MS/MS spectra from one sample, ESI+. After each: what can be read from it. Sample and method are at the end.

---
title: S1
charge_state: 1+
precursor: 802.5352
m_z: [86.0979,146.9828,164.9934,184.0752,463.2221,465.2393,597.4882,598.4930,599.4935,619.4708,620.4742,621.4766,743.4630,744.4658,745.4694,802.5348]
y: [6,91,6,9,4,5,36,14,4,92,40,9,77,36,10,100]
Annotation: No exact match. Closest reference: PC 36:4 ([M+Na]+ 804.5514), shifted by -2.0157 (-H2). (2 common, 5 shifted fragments) Formula C44H78NO8P, [M+Na]+. Treat the relationship as a lead only. Retention time: 13.2 min.
Peak formulas, by exact mass: m/z 802.5348 C44H78NNaO8P+ (precursor); m/z 146.9828 C2H5NaO4P+; m/z 86.0979 C5H12N+

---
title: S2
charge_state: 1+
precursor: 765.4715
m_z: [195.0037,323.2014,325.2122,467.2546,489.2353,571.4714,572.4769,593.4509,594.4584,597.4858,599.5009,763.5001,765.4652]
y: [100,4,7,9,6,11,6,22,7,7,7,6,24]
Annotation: Tentative composition C40H71NaO10P+. Another ion of the same compound would help confirm this. (p = 0.80). Retention time: 12.9 min.
Peak formulas, by exact mass: m/z 765.4652 C40H71NaO10P+ (precursor); m/z 571.4714 C35H64NaO4+ loss of C5H7O6P; m/z 467.2546 C23H41NaO6P+; m/z 195.0037 C3H9NaO6P+

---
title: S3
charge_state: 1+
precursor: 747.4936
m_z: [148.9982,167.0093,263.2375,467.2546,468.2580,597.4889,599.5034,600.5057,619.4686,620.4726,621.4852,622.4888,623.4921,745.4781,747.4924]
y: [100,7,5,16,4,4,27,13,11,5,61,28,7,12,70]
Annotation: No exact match. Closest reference: PG 36:4 ([M+Na]+ 793.4990), shifted by -46.0055 (-CH2O2). (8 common, 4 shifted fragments) That gives C41H73O8P ([M+Na]+). The scaffold is a hypothesis. Retention time: 12.9 min.
Peak formulas, by exact mass: m/z 747.4924 C41H73NaO8P+ (precursor); m/z 599.5034 C37H68NaO4+ loss of C4H5O4P; m/z 467.2546 C23H41NaO6P+; m/z 148.9982 C2H7NaO4P+

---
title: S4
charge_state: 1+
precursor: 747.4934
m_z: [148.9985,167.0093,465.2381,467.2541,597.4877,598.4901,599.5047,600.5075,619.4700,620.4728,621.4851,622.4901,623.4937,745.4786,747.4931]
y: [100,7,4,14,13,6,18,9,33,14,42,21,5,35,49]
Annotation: [M+Na]+ of C41H73O8P: CCCCCC=CCC=CCCCCCCCC(=O)OCC(COP(=O)(O)OCC)OC(=O)CCCCCCCC=CCC=CCCCCC, or an isomer much like it. Class: Glycerophospholipids. (p = 0.98). Retention time: 12.9 min.
Chance of each structure for C41H73O8P [M+Na]+: 42% CCCCCC=CCC=CCCCCCCCC(=O)OCC(COP(=O)(O)OCC)OC(=O)CCCCCCCC=CCC=CCCCCC; 9% CCCCCC=CCC=CCC=CCC=CCCCC(=O)OC(COC(=O)CCCCCCCCCCCCCCC)COP(=O)(O)OCC; 3% CCCCC=CCC=CCCCCCCCC(=O)OCC(COP(=O)(O)OCC)OC(=O)CCCCCCCC=CCC=CCCCCCC; 46% something else
Peak formulas, by exact mass: m/z 747.4931 C41H73NaO8P+ (precursor); m/z 467.2541 C23H41NaO6P+; m/z 167.0093 C2H9NaO5P+; m/z 148.9985 C2H7NaO4P+

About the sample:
Source given for the study: food metagenome
Acquired on: maXis
Sample: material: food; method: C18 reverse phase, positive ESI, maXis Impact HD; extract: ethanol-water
Dataset: GFOP - Food - Plate1-26;28
Accession: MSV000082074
